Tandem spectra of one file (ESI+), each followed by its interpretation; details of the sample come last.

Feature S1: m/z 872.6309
81.0704 : 27, 83.0860 : 27, 87.0446 : 66 C4H7O2+, 89.0602 : 327 C4H9O2+, 95.0162 : 22, 95.0859 : 32, 97.1015 : 24, 117.0912 : 26, 133.0859 : 201 C6H13O3+, 147.0471 : 37, 173.1536 : 27, 177.1120 : 59 C8H17O4+, 309.2783 : 999 C20H37O2+, 310.2816 : 220, 353.3041 : 26, 355.0694 : 23
Annotation: C44H90NO15+; most likely C44H86O15 as [M+NH4]+. No structure assigned. Eluted at 5.8 min.
Candidates for C44H86O15 [M+NH4]+, with the chance of each: CCCCCCCCC=CCCCCCCCC(=O)OCCOCCOCCOCCOCCOCCOCCOCCOCCOCCOCCOCCOCCO (in silico): 0.20; something else: 0.80

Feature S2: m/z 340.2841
81.0704 : 96 C6H9+, 83.0860 : 114 C6H11+, 95.0858 : 109 C7H11+, 97.1015 : 106 C7H13+, 107.0856 : 32 C8H11+, 109.1013 : 76 C8H13+, 111.1170 : 43 C8H15+, 121.1012 : 39 C9H13+, 123.1168 : 45 C9H15+, 133.1010 : 50 C10H13+, 142.1588 : 97 C9H20N+, 147.1166 : 39 C11H15+, 154.1221 : 36 C9H16NO+, 172.1329 : 39 C9H18NO2+, 245.2259 : 46 C18H29+ loss of C2H9NO3, 263.2361 : 90 C18H31O+ loss of C2H7NO2, 280.2629 : 249 C18H34NO+ loss of C2H4O2, 281.2667 : 58, 298.2734 : 548 C18H36NO2+ loss of C2H2O, 299.2770 : 123, 322.2732 : 64 C20H36NO2+ loss of H2O, 340.2840 : 999 C20H38NO3+ (precursor)
Annotation: C20H38NO3+; most likely C20H37NO3 as [M+H]+. No structure assigned. Class: Fatty Acyls. Eluted at 5.6 min.

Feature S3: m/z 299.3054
83.0860 : 36, 85.1016 : 21, 95.0859 : 35, 97.1015 : 28, 240.2317 : 433 C15H30NO+ loss of C3H9N, 268.2361 : 49, 268.2630 : 999 C17H34NO+ loss of CH5N, 269.2663 : 237, 282.2784 : 136 C18H36NO+ loss of NH3, 283.2819 : 35
Annotation: C18H39N2O+; most likely C18H38N2O as [M+H]+. No structure assigned. Eluted at 4.8 min.
Candidates for C18H38N2O [M+H]+, with the chance of each: N-[3-(methylamino)propyl]tetradecanamide, CCCCCCCCCCCCCC(=O)NCCCNC: 0.50; something else: 0.50

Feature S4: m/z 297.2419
81.0704 : 295 C6H9+, 83.0860 : 119 C6H11+, 93.0702 : 113 C7H9+, 95.0859 : 323 C7H11+, 97.1015 : 72 C7H13+, 99.0807 : 60 C6H11O+, 107.0858 : 104 C8H11+, 109.1013 : 207 C8H13+, 121.1012 : 143 C9H13+, 123.1168 : 103 C9H15+, 135.1167 : 145 C10H15+, 141.1271 : 70 C9H17O+, 153.1272 : 189 C10H17O+, 169.1220 : 94 C10H17O2+, 169.1584 : 171 C11H21O+, 183.1378 : 999 C11H19O2+, 184.1411 : 150, 233.2261 : 64 C17H29+ loss of CH2O2 + H2O, 251.2365 : 262 C17H31O+ loss of CH2O2, 261.2208 : 80 C18H29O+ loss of 2 H2O, 279.2314 : 280 C18H31O2+ loss of H2O, 280.2347 : 73
Annotation: The ion is C18H33O3+. Eluted at 5.4 min.

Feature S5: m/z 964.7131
85.1017 : 135 C6H13+, 87.0445 : 198 C4H7O2+, 89.0601 : 999 C4H9O2+, 90.0634 : 37, 99.1171 : 22, 117.0911 : 76 C6H13O2+, 131.0703 : 56 C6H11O3+, 133.0858 : 597 C6H13O3+, 134.0892 : 36, 175.0963 : 37, 177.1119 : 177 C8H17O4+, 221.1380 : 40 C10H21O5+, 225.2572 : 46 C16H33+, 964.7123 : 21 C48H102NO17+ (precursor)
Annotation: C48H102NO17+; most likely C48H98O17 as [M+NH4]+. No structure assigned. Eluted at 5.9 min.
Candidates for C48H98O17 [M+NH4]+, with the chance of each: CCCCCCCCCCCCCCCCOCCOCCOCCOCCOCCOCCOCCOCCOCCOCCOCCOCCOCCOCCOCCOCCO: 0.30; something else: 0.70

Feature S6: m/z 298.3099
81.0704 : 69 C6H9+, 83.0860 : 58 C6H11+, 85.1016 : 29, 95.0859 : 98 C7H11+, 97.1015 : 48 C7H13+, 99.0920 : 320, 100.0760 : 184 C5H10NO+, 104.0708 : 37, 109.1013 : 67 C8H13+, 117.1023 : 72, 123.1168 : 31, 239.2365 : 999 C16H31O+ loss of C3H9N, 240.2383 : 251, 241.2356 : 23, 258.2786 : 345 C16H36NO+ loss of C3H4, 259.2820 : 44, 268.2630 : 47 C17H34NO+ loss of C2H6, 271.2738 : 62, 298.3099 : 304 C19H40NO+ (precursor)
Annotation: The ion is C19H40NO+. Eluted at 5.1 min.
Candidates for C19H40NO [M]+, with the chance of each: trimethyl(5-oxohexadecyl)azanium, CCCCCCCCCCCC(=O)CCCC[N+](C)(C)C: 0.32; something else: 0.68

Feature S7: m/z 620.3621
83.0860 : 79 C6H11+, 97.1015 : 295 C7H13+, 107.0857 : 94 C8H11+, 125.0960 : 497 C8H13O+, 153.0907 : 172 C9H13O2+, 171.1012 : 151 C9H15O3+, 189.1118 : 537 C9H17O4+, 227.1273 : 999 C12H19O4+, 228.1306 : 153, 245.1377 : 115 C12H21O5+, 268.2628 : 465 C17H34NO+, 269.2662 : 75, 329.3154 : 202, 379.2109 : 94, 397.2213 : 493 C21H33O7+, 398.2245 : 133, 415.2317 : 576 C21H35O8+, 416.2350 : 154, 549.3044 : 76 C30H45O9+ loss of H9NO3, 567.3152 : 168 C30H47O10+ loss of 2 H2O + NH3, 585.3253 : 159 C30H49O11+ loss of H2O + NH3, 586.3293 : 65
Annotation: The ion is C30H54NO12+. Eluted at 4.9 min.

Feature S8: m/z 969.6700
87.0445 : 7 C4H7O2+, 89.0601 : 39 C4H9O2+, 90.0644 : 7, 110.0716 : 11, 111.0919 : 9, 112.0871 : 29, 133.0858 : 18 C6H13O3+, 177.1118 : 5 C8H17O4+, 969.6679 : 999 C48H98NaO17+ (precursor)
Annotation: C48H98NaO17+; most likely C48H98O17 as [M+Na]+. No structure assigned. This ion alone may not settle the call. Eluted at 5.9 min.

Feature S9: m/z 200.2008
83.0859 : 8 C6H11+, 85.1018 : 7 C6H13+, 88.0761 : 143 C4H10NO+, 89.0794 : 8, 95.0858 : 6 C7H11+, 100.0760 : 7 C5H10NO+, 102.0916 : 84 C5H12NO+ loss of C7H14, 103.0947 : 5, 116.1071 : 27 C6H14NO+ loss of C6H12, 130.1223 : 9 C7H16NO+ loss of C5H10, 200.2006 : 999 C12H26NO+ (precursor)
Annotation: The ion is C12H26NO+. Class: Fatty Acyls. Eluted at 5.1 min.

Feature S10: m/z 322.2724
79.0547 : 288 C6H7+, 81.0704 : 772 C6H9+, 93.0702 : 533 C7H9+, 95.0859 : 773 C7H11+, 105.0701 : 181 C8H9+, 107.0857 : 453 C8H11+, 109.1014 : 423 C8H13+, 121.1012 : 514 C9H13+, 123.1169 : 199 C9H15+, 131.0855 : 207 C10H11+, 135.1167 : 330 C10H15+, 145.1010 : 199 C11H13+, 149.1323 : 213 C11H17+, 159.1166 : 170 C12H15+, 161.1324 : 170 C12H17+, 163.1478 : 208 C12H19+, 173.1321 : 171 C13H17+, 177.1636 : 227 C13H21+, 243.2103 : 355 C18H27+ loss of C2H9NO2, 261.2207 : 409 C18H29O+ loss of C2H7NO, 304.2625 : 165 C20H34NO+ loss of H2O, 322.2733 : 999 C20H36NO2+ (precursor)
Annotation: The ion is C20H36NO2+. Eluted at 4.8 min.

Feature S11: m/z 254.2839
81.0703 : 17 C6H9+, 83.0860 : 271 C6H11+, 84.0814 : 7, 84.0892 : 17, 85.1016 : 24 C6H13+, 95.0859 : 19 C7H11+, 97.1015 : 237 C7H13+, 98.1048 : 19, 109.1014 : 15 C8H13+, 111.1170 : 116 C8H15+, 112.1203 : 11, 125.1324 : 34 C9H17+, 139.1478 : 7, 183.1740 : 8, 211.2048 : 6, 214.2524 : 8, 238.2524 : 12 C16H32N+ loss of CH4, 254.2838 : 999 C17H36N+ (precursor)
Annotation: The ion is C17H36N+. Eluted at 4.8 min.

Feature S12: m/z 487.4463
85.1016 : 22, 95.0859 : 36, 109.1014 : 25, 183.1741 : 27, 226.2162 : 41 C14H28NO+, 227.2001 : 173 C14H27O2+, 228.2035 : 32, 244.2267 : 999 C14H30NO2+, 245.2300 : 194
Annotation: The ion is C28H59N2O4+. Eluted at 4.9 min.

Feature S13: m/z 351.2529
79.0547 : 500 C6H7+, 81.0704 : 954 C6H9+, 93.0703 : 740 C7H9+, 95.0495 : 420 C6H7O+, 95.0859 : 999 C7H11+, 97.1016 : 339 C7H13+, 99.0808 : 412 C6H11O+, 107.0858 : 751 C8H11+, 109.1014 : 693 C8H13+, 119.0856 : 346 C9H11+, 121.1012 : 502 C9H13+, 125.0960 : 334 C8H13O+, 133.1011 : 429 C10H13+, 135.1168 : 519 C10H15+, 147.1168 : 352 C11H15+, 151.1115 : 663 C10H15O+, 261.2206 : 348 C18H29O+ loss of C3H6O3, 277.2155 : 554 C18H29O2+ loss of C3H6O2, 292.2262 : 747, 293.2154 : 593, 310.2373 : 343, 351.2576 : 393
Annotation: C21H35O4+; most likely C21H34O4 as [M+H]+. No structure assigned. Eluted at 5.2 min.

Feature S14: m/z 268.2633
81.0703 : 30 C6H9+, 83.0860 : 28 C6H11+, 85.1016 : 41 C6H13+, 86.0605 : 16 C4H8NO+, 93.0711 : 7, 95.0859 : 47 C7H11+, 97.0663 : 6, 97.1014 : 26 C7H13+, 107.0858 : 9 C8H11+, 109.1013 : 24 C8H13+, 111.0818 : 6, 111.1170 : 11 C8H15+, 121.1026 : 12, 123.1168 : 14 C9H15+, 125.0975 : 6, 133.1027 : 6, 135.1169 : 11 C10H15+, 149.1343 : 6, 158.1905 : 11 C10H24N+, 211.2054 : 9 C14H27O+ loss of C3H7N, 228.2318 : 19 C14H30NO+ loss of C3H4, 268.2630 : 999 C17H34NO+ (precursor)
Annotation: The ion is C17H34NO+. May be an in-source fragment. Eluted at 5.7 min.

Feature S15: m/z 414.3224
89.0601 : 65, 95.0858 : 23, 97.1015 : 26, 125.0961 : 28, 133.0858 : 28, 151.0962 : 44 C6H15O4+, 196.1329 : 30, 214.1434 : 220 C11H20NO3+, 215.1272 : 37, 215.1469 : 32, 226.2161 : 999 C14H28NO+, 227.2194 : 184, 244.2267 : 122 C14H30NO2+, 245.2299 : 26, 319.2834 : 32
Annotation: C23H44NO5+; most likely C23H43NO5 as [M+H]+. No structure assigned. Class: Fatty Acyls. Eluted at 5.4 min.
Candidates for C23H43NO5 [M+H]+, with the chance of each: CCCCCCCCCCCC(=O)NCCOC(=O)CCCCCCCC(=O)O (in silico): 0.13; something else: 0.87

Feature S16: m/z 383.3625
322.3099 : 999 C21H40NO+ loss of C2H7NO, 323.3132 : 288, 383.3625 : 106 C23H47N2O2+ (precursor)
Annotation: C23H47N2O2+; most likely C23H46N2O2 as [M+H]+. No structure assigned. Eluted at 5.2 min.
Candidates for C23H46N2O2 [M+H]+, with the chance of each: CCCCCCCCC=CCCCCCCCC(=O)NCCC[N+](C)(C)[O-]: 0.34; something else: 0.66

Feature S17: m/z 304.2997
85.1016 : 49 C6H13+, 86.0969 : 24, 91.0546 : 736 C7H7+, 92.0579 : 62, 134.0963 : 24, 136.1119 : 999 C9H14N+, 137.1153 : 117, 212.2368 : 49 C14H30N+ loss of C7H8, 242.2383 : 42, 304.2994 : 779 C21H38N+ (precursor)
Annotation: C21H38N+; most likely C21H38N as [M]+. No structure assigned. Class: Benzene and substituted derivatives. Eluted at 5.0 min.
Candidates for C21H38N [M]+, with the chance of each: Benzododecinium, CCCCCCCCCCCC[N+](C)(C)Cc1ccccc1: 0.30; benzyl-dodecan-2-yl-dimethylazanium, CCCCCCCCCCC(C)[N+](C)(C)Cc1ccccc1: 0.05; something else: 0.65

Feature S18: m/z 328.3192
85.1016 : 27 C6H13+, 104.0709 : 266 C4H10NO2+, 105.0743 : 14, 268.2630 : 519 C17H34NO+ loss of C3H8O, 269.2663 : 65, 328.3204 : 999 C20H42NO2+ (precursor)
Annotation: The ion is C20H42NO2+. Eluted at 5.3 min.

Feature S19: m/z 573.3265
79.0547 : 200 C6H7+, 81.0704 : 382 C6H9+, 83.0860 : 199 C6H11+, 95.0859 : 434 C7H11+, 97.1015 : 533 C7H13+, 105.0701 : 195 C8H9+, 107.0858 : 290 C8H11+, 123.0805 : 999 C8H11O+, 125.0961 : 946 C8H13O+, 141.0908 : 306 C8H13O2+, 143.1066 : 233 C8H15O2+, 151.0752 : 207 C9H11O2+, 153.0908 : 214 C9H13O2+, 187.0962 : 300 C9H15O4+, 189.1119 : 967 C9H17O4+, 227.1274 : 892 C12H19O4+, 243.1264 : 208, 245.1378 : 223 C12H21O5+, 369.2267 : 585 C20H33O6+, 385.2210 : 272 C20H33O7+, 413.2161 : 496 C21H33O8+, 555.3156 : 469 C29H47O10+ loss of H2O
Annotation: The ion is best explained as C29H49O11+. Eluted at 4.7 min.

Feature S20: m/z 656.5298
85.1017 : 121 C6H13+, 87.0445 : 61 C4H7O2+, 89.0602 : 999, 90.0634 : 46, 117.0911 : 28 C6H13O2+, 131.0703 : 25 C6H11O3+, 133.0859 : 704, 134.0892 : 48, 177.1120 : 221, 221.1379 : 52, 225.2576 : 41 C16H33+, 283.1745 : 21 C12H27O7+, 327.2007 : 20 C14H31O8+, 371.2275 : 25 C16H35O9+, 415.2531 : 131 C18H39O10+, 416.2569 : 34, 639.5045 : 29 C34H71O10+ loss of NH3, 656.5300 : 21 C34H74NO10+ (precursor)
Annotation: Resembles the [M+NH4]+ spectrum of Polidocanol (CCCCCCCCCCCCOCCOCCOCCOCCOCCOCCOCCOCCOCCO, m/z 600.4681); the precursor differs by +C4H8. So [M+NH4]+ of C34H70O10. Reads as C4H8 more (longer chain). The link is tentative. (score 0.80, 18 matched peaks). Eluted at 6.0 min.

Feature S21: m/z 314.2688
86.0605 : 22, 87.0445 : 35, 95.0859 : 27, 104.0708 : 48 C4H10NO2+, 149.0595 : 88, 254.2473 : 999 C16H32NO+ loss of C2H4O2, 255.2509 : 216, 268.2629 : 104 C17H34NO+ loss of CH2O2, 269.2662 : 45, 272.2578 : 56 C16H34NO2+ loss of C2H2O
Annotation: The ion is C18H36NO3+. Eluted at 5.5 min.

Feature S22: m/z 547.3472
79.0547 : 147 C6H7+, 81.0704 : 100 C6H9+, 83.0860 : 187 C6H11+, 97.1015 : 675 C7H13+, 107.0857 : 224 C8H11+, 125.0961 : 999 C8H13O+, 126.0994 : 102, 143.1065 : 216 C8H15O2+, 153.0908 : 124 C9H13O2+, 171.1014 : 105 C9H15O3+, 189.1118 : 776 C9H17O4+, 199.1327 : 104 C11H19O3+, 217.1430 : 186 C11H21O4+, 227.1273 : 232 C12H19O4+, 245.1379 : 209 C12H21O5+, 359.2423 : 232 C19H35O6+, 369.2264 : 282 C20H33O6+, 387.2370 : 539 C20H35O7+, 388.2405 : 148, 511.3260 : 108 C28H47O8+ loss of 2 H2O, 529.3366 : 137 C28H49O9+ loss of H2O, 547.3477 : 168 C28H51O10+ (precursor)
Annotation: C28H51O10+; most likely C28H50O10 as [M+H]+. No structure assigned. Eluted at 4.7 min.

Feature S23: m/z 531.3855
81.0704 : 20 C6H9+, 83.0860 : 13 C6H11+, 85.1015 : 9 C6H13+, 87.0445 : 20 C4H7O2+, 89.0601 : 90, 93.0704 : 10 C7H9+, 95.0163 : 14, 95.0859 : 24 C7H11+, 97.1015 : 10 C7H13+, 107.0857 : 10 C8H11+, 109.1013 : 14 C8H13+, 119.0856 : 16 C9H11+, 121.1012 : 13 C9H13+, 125.0961 : 8 C8H13O+, 133.0858 : 56, 145.0679 : 8, 147.0471 : 15, 177.1120 : 19, 283.2623 : 8 C18H35O2+, 309.2780 : 30, 447.3475 : 8, 531.3855 : 999 C27H56NaO8+ (precursor)
Annotation: C27H56NaO8+; most likely C27H56O8 as [M+Na]+. No structure assigned. Class: Organooxygen compounds. This ion alone may not settle the call. Eluted at 5.7 min.

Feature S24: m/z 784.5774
81.0704 : 21, 83.0860 : 24, 87.0446 : 37, 89.0602 : 245 C4H9O2+, 95.0859 : 25, 97.1016 : 20, 133.0859 : 166 C6H13O3+, 177.1120 : 52 C8H17O4+, 309.2784 : 999 C20H37O2+, 310.2816 : 241, 353.3049 : 27
Annotation: C40H82NO13+; most likely C40H78O13 as [M+NH4]+. No structure assigned. Eluted at 5.8 min.
Candidates for C40H78O13 [M+NH4]+, with the chance of each: CCCCCCCCC=CCCCCCCCC(=O)OCCOCCOCCOCCOCCOCCOCCOCCOCCOCCOCCO (in silico): 0.20; something else: 0.80

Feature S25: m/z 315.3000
254.2473 : 999 C16H32NO+ loss of C2H7NO, 255.2505 : 223, 315.2999 : 112 C18H39N2O2+ (precursor)
Annotation: C18H39N2O2+; most likely C18H38N2O2 as [M+H]+. No structure assigned. Eluted at 4.7 min.
Candidates for C18H38N2O2 [M+H]+, with the chance of each: N-[2-(2-hydroxyethylamino)ethyl]tetradecanamide, CCCCCCCCCCCCCC(=O)NCCNCCO: 0.30; N-(2-aminoethyl)-N-(2-hydroxyethyl)tetradecanamide, CCCCCCCCCCCCCC(=O)N(CCN)CCO: 0.07; something else: 0.63

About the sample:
Source given for the study: environmental samples
Instrument: Q Exactive
Study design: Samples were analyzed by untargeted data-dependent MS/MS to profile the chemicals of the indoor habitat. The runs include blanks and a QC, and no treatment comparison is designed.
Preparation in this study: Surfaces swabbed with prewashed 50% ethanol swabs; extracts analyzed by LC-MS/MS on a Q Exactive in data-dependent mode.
Extract: 50% ethanol swab
Setting: roommates apartment
Material: surface swab
Study: MS Human Habitat Group 4
